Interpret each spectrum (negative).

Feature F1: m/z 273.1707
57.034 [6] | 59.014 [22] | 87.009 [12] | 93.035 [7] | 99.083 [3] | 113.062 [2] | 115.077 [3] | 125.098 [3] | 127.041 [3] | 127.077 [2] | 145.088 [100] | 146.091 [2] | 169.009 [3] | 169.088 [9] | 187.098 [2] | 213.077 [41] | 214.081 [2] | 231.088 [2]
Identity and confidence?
Ion formula C14H25O5-; adduct and structure open. RT = 146 s CE 30.
Fragment ions: 57.034 C3H5O-; 59.014 C2H3O2-; 87.009 C3H3O3-; 93.035 C6H5O-; 145.088 C7H13O3-; 169.088 C9H13O3-

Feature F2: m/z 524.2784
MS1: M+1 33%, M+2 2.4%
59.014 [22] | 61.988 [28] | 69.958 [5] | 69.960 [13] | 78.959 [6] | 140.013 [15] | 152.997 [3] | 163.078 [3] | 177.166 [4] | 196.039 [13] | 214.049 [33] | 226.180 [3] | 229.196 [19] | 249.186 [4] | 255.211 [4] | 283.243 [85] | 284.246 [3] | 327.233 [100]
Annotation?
Level 3: LPE 22:6 | C27H44NO7P | [M-H]-. RT = 188 s CE 30.
Fragment ions: 59.014 C2H3O2-; 78.959 O3P-; 140.013 C2H7NO4P-; 196.039 C5H11NO5P-; 214.049 C5H13NO6P-; 229.196 C17H25-; 283.243 C21H31-; 327.233 C22H31O2-

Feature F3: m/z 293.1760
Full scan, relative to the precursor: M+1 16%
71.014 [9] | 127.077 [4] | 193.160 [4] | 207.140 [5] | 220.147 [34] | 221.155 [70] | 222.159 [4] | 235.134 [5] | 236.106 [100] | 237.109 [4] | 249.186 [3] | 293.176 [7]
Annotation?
6-Gingerol, C17H26O4, [M-H]-, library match (level 2). SMILES CCCCCC(O)CC(=O)CCc1ccc(O)c(OC)c1. Belongs to Benzenoids > Phenols. RT = 133 s CE 30.
Fragment ions: 71.014 C3H3O2-; 127.077 C7H11O2-; 193.160 C13H21O-; 207.140 C13H19O2- (loss of C4H6O2); 220.147 C14H20O2-•; 221.155 C14H21O2- (loss of C3H4O2); 235.134 C14H19O3- (loss of C3H6O); 236.106 C13H16O4-•; 293.176 C17H25O4- precursor

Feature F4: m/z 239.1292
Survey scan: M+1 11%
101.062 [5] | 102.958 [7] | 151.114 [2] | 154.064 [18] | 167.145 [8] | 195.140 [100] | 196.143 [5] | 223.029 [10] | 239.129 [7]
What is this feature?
Ion C13H19O4-, likely [M-H]- of C13H20O4; structure open. RT = 133 s CE 30.
Ranked candidates for C13H20O4 [M-H]-: CC(C)CC(=O)C1=C(O)C(CC(C)C)OC1=O: 7%; CC(C)(C)C(=O)C1(O)OC(=O)C=C1C(C)(C)C (in silico): 7%; not listed: 86%
Fragment ions: 101.062 C5H9O2-; 154.064 C8H10O3-•; 167.145 C11H19O- (loss of C2O3); 195.140 C12H19O2- (loss of CO2); 239.129 C13H19O4- precursor

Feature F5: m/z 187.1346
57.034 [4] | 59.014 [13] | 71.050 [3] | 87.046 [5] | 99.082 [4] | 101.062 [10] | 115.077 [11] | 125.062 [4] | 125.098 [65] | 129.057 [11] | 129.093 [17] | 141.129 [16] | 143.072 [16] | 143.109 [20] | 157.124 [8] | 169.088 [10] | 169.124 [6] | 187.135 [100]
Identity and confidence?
Ion formula C10H19O3-; adduct and structure open. RT = 126 s CE 30.
Fragment ions: 57.034 C3H5O-; 59.014 C2H3O2-; 71.050 C4H7O-; 87.046 C4H7O2-; 99.082 C6H11O- (loss of C4H8O2); 101.062 C5H9O2- (loss of C5H10O); 115.077 C6H11O2- (loss of C4H8O); 125.062 C7H9O2- (loss of C3H10O); 125.098 C8H13O- (loss of C2H6O2); 129.057 C6H9O3- (loss of C4H10); 129.093 C7H13O2- (loss of C3H6O); 141.129 C9H17O- (loss of CH2O2); 143.072 C7H11O3- (loss of C3H8); 143.109 C8H15O2- (loss of C2H4O); 157.124 C9H17O2- (loss of CH2O); 169.124 C10H17O2- (loss of H2O); 187.135 C10H19O3- precursor

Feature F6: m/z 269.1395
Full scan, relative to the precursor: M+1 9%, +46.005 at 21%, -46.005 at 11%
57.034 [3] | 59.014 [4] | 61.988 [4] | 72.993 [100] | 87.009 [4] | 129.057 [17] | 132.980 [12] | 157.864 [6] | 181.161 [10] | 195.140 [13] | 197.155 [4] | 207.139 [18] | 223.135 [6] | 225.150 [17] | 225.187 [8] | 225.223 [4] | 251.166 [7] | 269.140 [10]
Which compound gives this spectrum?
Ion formula C14H21O5-; adduct and structure open. RT = 126 s CE 30.
Fragment ions: 72.993 C2HO3-; 87.009 C3H3O3-; 129.057 C6H9O3-; 181.161 C12H21O- (loss of C2O4); 195.140 C12H19O2- (loss of C2H2O3); 207.139 C13H19O2- (loss of CH2O3); 223.135 C13H19O3- (loss of CH2O2); 225.150 C13H21O3- (loss of CO2); 269.140 C14H21O5- precursor

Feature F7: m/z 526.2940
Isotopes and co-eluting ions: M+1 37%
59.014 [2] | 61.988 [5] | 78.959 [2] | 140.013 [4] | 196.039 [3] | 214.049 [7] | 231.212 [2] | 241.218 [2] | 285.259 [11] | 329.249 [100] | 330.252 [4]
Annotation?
LPE 22:5, C27H46NO7P, [M-H]-; lysophosphatidylethanolamine by its class-specific fragments. RT = 213 s CE 30.
Fragment ions: 214.049 C5H13NO6P-; 285.259 C21H33-; 329.249 C22H33O2-

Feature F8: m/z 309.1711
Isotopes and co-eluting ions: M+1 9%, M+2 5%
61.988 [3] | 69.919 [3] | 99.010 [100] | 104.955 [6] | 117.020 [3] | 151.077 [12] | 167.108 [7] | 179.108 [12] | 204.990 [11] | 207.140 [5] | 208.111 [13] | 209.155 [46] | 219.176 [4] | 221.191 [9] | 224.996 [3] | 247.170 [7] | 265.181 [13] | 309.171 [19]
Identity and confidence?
Ion formula C17H25O5-; adduct and structure open. RT = 130 s CE 30.
Fragment ions: 99.010 C4H3O3-; 151.077 C9H11O2-; 167.108 C10H15O2-; 179.108 C11H15O2-; 207.140 C13H19O2-; 208.111 C12H16O3-•; 209.155 C13H21O2-; 221.191 C15H25O- (loss of C2O4); 247.170 C16H23O2- (loss of CH2O3); 265.181 C16H25O3- (loss of CO2); 309.171 C17H25O5- precursor

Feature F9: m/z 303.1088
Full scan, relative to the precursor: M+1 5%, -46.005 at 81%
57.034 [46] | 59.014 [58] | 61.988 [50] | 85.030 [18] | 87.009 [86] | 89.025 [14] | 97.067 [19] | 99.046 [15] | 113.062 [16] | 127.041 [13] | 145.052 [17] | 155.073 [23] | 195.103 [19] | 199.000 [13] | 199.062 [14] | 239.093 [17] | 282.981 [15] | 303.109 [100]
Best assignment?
Ion formula C13H19O8-; adduct and structure open. RT = 50 s CE 30.
Fragment ions: 57.034 C3H5O-; 59.014 C2H3O2-; 85.030 C4H5O2-; 87.009 C3H3O3-; 89.025 C3H5O3-; 97.067 C6H9O-; 99.046 C5H7O2-; 113.062 C6H9O2-; 127.041 C6H7O3-; 145.052 C6H9O4-; 195.103 C11H15O3-; 199.062 C9H11O5-; 239.093 C12H15O5- (loss of CH2O2 + H2O); 303.109 C13H19O8- precursor

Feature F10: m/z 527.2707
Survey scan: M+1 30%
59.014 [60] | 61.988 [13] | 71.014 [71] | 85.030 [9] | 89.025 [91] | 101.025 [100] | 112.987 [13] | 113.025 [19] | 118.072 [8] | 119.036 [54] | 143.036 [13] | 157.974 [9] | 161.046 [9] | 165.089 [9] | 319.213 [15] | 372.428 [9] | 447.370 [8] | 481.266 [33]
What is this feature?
Ion formula C23H43O13-; adduct and structure open. Class: Fatty Acyls. RT = 136 s CE 30.
Fragment ions: 59.014 C2H3O2-; 71.014 C3H3O2-; 85.030 C4H5O2-; 89.025 C3H5O3-; 101.025 C4H5O3-; 113.025 C5H5O3-; 119.036 C4H7O4-; 143.036 C6H7O4-; 161.046 C6H9O5-; 319.213 C16H31O6-; 481.266 C22H41O11- (loss of CH2O2)

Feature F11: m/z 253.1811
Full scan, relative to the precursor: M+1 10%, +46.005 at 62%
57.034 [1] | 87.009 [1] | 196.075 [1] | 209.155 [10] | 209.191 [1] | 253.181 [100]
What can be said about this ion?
Ion formula C15H25O3-; adduct and structure open. RT = 143 s CE 30.
Fragment ions: 57.034 C3H5O-; 87.009 C3H3O3-; 209.155 C13H21O2- (loss of C2H4O); 209.191 C14H25O- (loss of CO2); 253.181 C15H25O3- precursor

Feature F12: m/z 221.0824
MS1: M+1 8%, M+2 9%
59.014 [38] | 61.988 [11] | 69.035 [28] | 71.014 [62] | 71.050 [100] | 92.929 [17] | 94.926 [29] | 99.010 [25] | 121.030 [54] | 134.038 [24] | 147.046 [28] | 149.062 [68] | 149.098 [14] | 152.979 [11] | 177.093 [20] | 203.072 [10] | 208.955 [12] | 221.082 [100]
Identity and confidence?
Ion formula C12H13O4-; adduct and structure open. RT = 120 s CE 30.
Fragment ions: 59.014 C2H3O2-; 69.035 C4H5O-; 71.014 C3H3O2-; 71.050 C4H7O-; 99.010 C4H3O3-; 121.030 C7H5O2-; 134.038 C8H6O2-•; 147.046 C9H7O2- (loss of C3H6O2); 149.062 C9H9O2- (loss of C3H4O2); 149.098 C10H13O- (loss of C2O3); 177.093 C11H13O2- (loss of CO2); 203.072 C12H11O3- (loss of H2O); 221.082 C12H13O4- precursor

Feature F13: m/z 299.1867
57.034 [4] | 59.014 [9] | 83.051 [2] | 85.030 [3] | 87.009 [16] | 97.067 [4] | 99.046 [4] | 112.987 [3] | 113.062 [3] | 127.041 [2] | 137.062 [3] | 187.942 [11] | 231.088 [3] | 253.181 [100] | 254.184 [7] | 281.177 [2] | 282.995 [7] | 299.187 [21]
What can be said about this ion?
Ion formula C16H27O5-; adduct and structure open. RT = 146 s CE 30.
Fragment ions: 59.014 C2H3O2-; 87.009 C3H3O3-; 253.181 C15H25O3- (loss of CH2O2); 299.187 C16H27O5- precursor

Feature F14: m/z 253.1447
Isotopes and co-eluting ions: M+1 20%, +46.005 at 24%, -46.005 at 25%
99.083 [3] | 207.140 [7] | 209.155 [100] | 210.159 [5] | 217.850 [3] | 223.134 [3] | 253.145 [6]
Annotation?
Ion formula C14H21O4-; adduct and structure open. RT = 126 s CE 30.
Fragment ions: 207.140 C13H19O2- (loss of CH2O2); 209.155 C13H21O2- (loss of CO2); 253.145 C14H21O4- precursor

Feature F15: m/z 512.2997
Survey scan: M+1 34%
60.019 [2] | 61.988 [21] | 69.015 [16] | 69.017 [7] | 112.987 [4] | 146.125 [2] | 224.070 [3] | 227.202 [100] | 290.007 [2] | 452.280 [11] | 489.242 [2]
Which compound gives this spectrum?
LPC 14:0, C22H46NO7P, [M+HCOO]-; lysophosphatidylcholine by its class-specific fragments. RT = 188 s CE 30.
Fragment ions: 227.202 C14H27O2-; 452.280 C21H43NO7P- (loss of C2H4O2)

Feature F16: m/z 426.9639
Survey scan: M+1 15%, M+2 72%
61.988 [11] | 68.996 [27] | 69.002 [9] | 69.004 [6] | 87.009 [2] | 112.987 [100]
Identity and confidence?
Ion formula C15H9Cl3F3N2O3-; adduct and structure open. Class: Benzene and substituted derivatives. This ion alone may not settle the call. RT = 168 s CE 30.
Fragment ions: 68.996 CF3-; 112.987 C2F3O2-

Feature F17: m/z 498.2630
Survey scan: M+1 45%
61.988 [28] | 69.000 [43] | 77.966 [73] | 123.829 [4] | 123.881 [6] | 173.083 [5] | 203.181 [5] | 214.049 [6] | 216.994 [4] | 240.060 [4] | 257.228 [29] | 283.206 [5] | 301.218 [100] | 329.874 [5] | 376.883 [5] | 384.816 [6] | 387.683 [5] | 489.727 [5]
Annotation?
Fragments are those of a lysophosphatidylethanolamine. Mass fits LPE 20:5, C25H42NO7P, as [M-H]-. Double-bond position and branching are not determined. RT = 168 s CE 30.
Fragment ions: 173.083 C8H13O4-; 203.181 C15H23-; 214.049 C5H13NO6P-; 257.228 C19H29-; 301.218 C20H29O2-

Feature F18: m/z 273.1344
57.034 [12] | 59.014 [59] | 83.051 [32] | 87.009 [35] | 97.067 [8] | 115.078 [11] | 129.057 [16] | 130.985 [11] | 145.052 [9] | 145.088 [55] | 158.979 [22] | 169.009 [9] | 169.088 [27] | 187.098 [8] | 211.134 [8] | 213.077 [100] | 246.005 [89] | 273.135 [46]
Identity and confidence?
Ion formula C13H21O6-; adduct and structure open. RT = 126 s CE 30.
Fragment ions: 57.034 C3H5O-; 59.014 C2H3O2-; 83.051 C5H7O-; 87.009 C3H3O3-; 97.067 C6H9O-; 145.052 C6H9O4-; 145.088 C7H13O3-; 169.088 C9H13O3-; 187.098 C9H15O4- (loss of C4H6O2); 211.134 C12H19O3- (loss of CH2O3); 213.077 C10H13O5- (loss of C3H8O); 273.135 C13H21O6- precursor

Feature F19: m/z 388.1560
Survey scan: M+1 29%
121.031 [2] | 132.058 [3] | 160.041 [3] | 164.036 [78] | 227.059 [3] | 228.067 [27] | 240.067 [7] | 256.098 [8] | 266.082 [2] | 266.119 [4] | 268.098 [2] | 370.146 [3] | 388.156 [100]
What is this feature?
Ion C24H22NO4-, likely [M-H]- of C24H23NO4; structure open. RT = 146 s CE 30.
Fragment ions: 164.036 C8H6NO3-; 228.067 C13H10NO3-; 240.067 C14H10NO3-; 256.098 C15H14NO3-; 266.119 C17H16NO2-; 388.156 C24H22NO4- precursor

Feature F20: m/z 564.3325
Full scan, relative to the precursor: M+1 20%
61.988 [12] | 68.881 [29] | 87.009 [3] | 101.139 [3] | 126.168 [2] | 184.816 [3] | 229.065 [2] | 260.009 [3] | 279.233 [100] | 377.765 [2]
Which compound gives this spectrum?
Ion formula C27H51NO9P-; adduct and structure open. Class: Glycerophospholipids. RT = 202 s CE 30.
Fragment ions: 279.233 C18H31O2-

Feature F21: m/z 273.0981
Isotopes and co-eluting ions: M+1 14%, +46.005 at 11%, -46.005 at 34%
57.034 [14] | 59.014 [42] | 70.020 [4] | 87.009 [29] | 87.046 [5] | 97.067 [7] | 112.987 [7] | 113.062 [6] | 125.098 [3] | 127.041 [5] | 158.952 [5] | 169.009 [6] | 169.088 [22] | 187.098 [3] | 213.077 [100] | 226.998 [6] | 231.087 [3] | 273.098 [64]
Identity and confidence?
Ion formula C12H17O7-; adduct and structure open. RT = 8 s CE 30.
Fragment ions: 57.034 C3H5O-; 59.014 C2H3O2-; 87.009 C3H3O3-; 87.046 C4H7O2-; 97.067 C6H9O-; 113.062 C6H9O2-; 169.088 C9H13O3-; 213.077 C10H13O5- (loss of C2H4O2); 273.098 C12H17O7- precursor

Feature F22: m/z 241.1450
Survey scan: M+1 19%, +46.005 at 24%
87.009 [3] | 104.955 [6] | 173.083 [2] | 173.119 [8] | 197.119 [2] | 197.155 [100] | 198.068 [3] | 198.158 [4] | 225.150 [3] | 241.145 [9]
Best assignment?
Ion formula C13H21O4-; adduct and structure open. RT = 120 s CE 30.
Fragment ions: 173.119 C9H17O3- (loss of C4H4O); 197.155 C12H21O2- (loss of CO2); 241.145 C13H21O4- precursor

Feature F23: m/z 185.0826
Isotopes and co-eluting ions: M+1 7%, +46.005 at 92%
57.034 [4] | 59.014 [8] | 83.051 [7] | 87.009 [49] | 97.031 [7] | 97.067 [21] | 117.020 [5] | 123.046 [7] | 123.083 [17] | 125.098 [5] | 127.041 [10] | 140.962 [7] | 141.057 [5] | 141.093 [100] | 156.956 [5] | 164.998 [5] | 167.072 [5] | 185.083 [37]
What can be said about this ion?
Ion formula C9H13O4-; adduct and structure open. RT = 151 s CE 30.
Fragment ions: 57.034 C3H5O-; 59.014 C2H3O2-; 83.051 C5H7O-; 87.009 C3H3O3- (loss of C6H10O); 97.031 C5H5O2- (loss of C4H8O2); 97.067 C6H9O- (loss of C3H4O3); 117.020 C4H5O4- (loss of C5H8); 123.046 C7H7O2- (loss of C2H6O2); 123.083 C8H11O- (loss of CH2O3); 127.041 C6H7O3- (loss of C3H6O); 141.093 C8H13O2- (loss of CO2); 167.072 C9H11O3- (loss of H2O); 185.083 C9H13O4- precursor

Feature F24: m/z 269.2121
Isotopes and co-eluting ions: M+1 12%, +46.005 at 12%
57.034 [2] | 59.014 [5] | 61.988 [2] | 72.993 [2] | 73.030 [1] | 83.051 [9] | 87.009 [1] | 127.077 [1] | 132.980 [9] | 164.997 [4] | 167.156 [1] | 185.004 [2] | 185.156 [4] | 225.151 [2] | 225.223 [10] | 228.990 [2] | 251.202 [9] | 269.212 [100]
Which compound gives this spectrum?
Ion formula C16H29O3-; adduct and structure open. Class: Fatty Acyls. RT = 221 s CE 30.
Fragment ions: 57.034 C3H5O-; 59.014 C2H3O2-; 72.993 C2HO3-; 73.030 C3H5O2-; 83.051 C5H7O-; 87.009 C3H3O3-; 127.077 C7H11O2-; 185.156 C11H21O2- (loss of C5H8O); 225.151 C13H21O3- (loss of C3H8); 225.223 C15H29O- (loss of CO2); 251.202 C16H27O2- (loss of H2O); 269.212 C16H29O3- precursor

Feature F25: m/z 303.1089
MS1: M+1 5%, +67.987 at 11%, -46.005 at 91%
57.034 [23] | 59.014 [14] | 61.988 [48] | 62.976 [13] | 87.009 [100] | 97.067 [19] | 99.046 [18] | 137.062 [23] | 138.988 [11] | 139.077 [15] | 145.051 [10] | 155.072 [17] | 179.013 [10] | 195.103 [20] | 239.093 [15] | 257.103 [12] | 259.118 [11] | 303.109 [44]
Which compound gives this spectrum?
Ion formula C13H19O8-; adduct and structure open. RT = 17 s CE 30.
Fragment ions: 57.034 C3H5O-; 59.014 C2H3O2-; 87.009 C3H3O3-; 97.067 C6H9O-; 99.046 C5H7O2-; 137.062 C8H9O2-; 138.988 C2H3O7-; 139.077 C8H11O2-; 145.051 C6H9O4-; 155.072 C8H11O3-; 195.103 C11H15O3-; 239.093 C12H15O5- (loss of CH2O2 + H2O); 257.103 C12H17O6- (loss of CH2O2); 259.118 C12H19O6- (loss of CO2); 303.109 C13H19O8- precursor

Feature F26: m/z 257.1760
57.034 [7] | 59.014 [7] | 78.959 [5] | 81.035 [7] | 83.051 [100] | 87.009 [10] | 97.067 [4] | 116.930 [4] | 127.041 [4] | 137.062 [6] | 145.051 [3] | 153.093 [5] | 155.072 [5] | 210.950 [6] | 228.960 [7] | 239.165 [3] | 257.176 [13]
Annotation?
Ion formula C14H25O4-; adduct and structure open. RT = 167 s CE 30.
Fragment ions: 57.034 C3H5O-; 59.014 C2H3O2-; 81.035 C5H5O-; 83.051 C5H7O-; 87.009 C3H3O3-; 127.041 C6H7O3-; 137.062 C8H9O2-; 153.093 C9H13O2-; 155.072 C8H11O3-; 257.176 C14H25O4- precursor

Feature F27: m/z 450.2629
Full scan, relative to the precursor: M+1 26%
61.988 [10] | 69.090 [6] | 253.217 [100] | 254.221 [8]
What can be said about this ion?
[M-H]- of LPE 16:1, C21H42NO7P (rule-based lipid annotation). RT = 197 s CE 30.
Fragment ions: 253.217 C16H29O2-

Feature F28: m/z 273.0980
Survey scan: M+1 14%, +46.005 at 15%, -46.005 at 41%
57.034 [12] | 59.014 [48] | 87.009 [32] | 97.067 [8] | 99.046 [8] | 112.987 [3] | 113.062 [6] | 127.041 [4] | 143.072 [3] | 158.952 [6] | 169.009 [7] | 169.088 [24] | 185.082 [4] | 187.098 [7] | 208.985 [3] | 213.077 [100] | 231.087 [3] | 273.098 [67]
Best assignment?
Ion formula C12H17O7-; adduct and structure open. RT = 42 s CE 30.
Fragment ions: 57.034 C3H5O-; 59.014 C2H3O2-; 87.009 C3H3O3-; 97.067 C6H9O-; 99.046 C5H7O2-; 113.062 C6H9O2-; 169.088 C9H13O3-; 187.098 C9H15O4- (loss of C3H2O3); 213.077 C10H13O5- (loss of C2H4O2); 273.098 C12H17O7- precursor

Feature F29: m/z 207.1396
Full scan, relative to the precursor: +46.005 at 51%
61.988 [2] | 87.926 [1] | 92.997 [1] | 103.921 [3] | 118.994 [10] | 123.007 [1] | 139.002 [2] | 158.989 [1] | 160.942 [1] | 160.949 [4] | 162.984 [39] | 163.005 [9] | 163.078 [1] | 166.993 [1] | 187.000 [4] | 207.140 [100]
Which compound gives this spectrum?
Unassigned. RT = 224 s CE 30.

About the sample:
Organism: Homo sapiens
MS platform: Thermo Q Exactive Orbitrap
Study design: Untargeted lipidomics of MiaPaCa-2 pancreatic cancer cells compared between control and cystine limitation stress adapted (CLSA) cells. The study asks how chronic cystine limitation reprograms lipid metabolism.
Material: pancreatic cancer cells
Extract: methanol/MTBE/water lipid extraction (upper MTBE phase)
Strain: MiaPaCa-2
This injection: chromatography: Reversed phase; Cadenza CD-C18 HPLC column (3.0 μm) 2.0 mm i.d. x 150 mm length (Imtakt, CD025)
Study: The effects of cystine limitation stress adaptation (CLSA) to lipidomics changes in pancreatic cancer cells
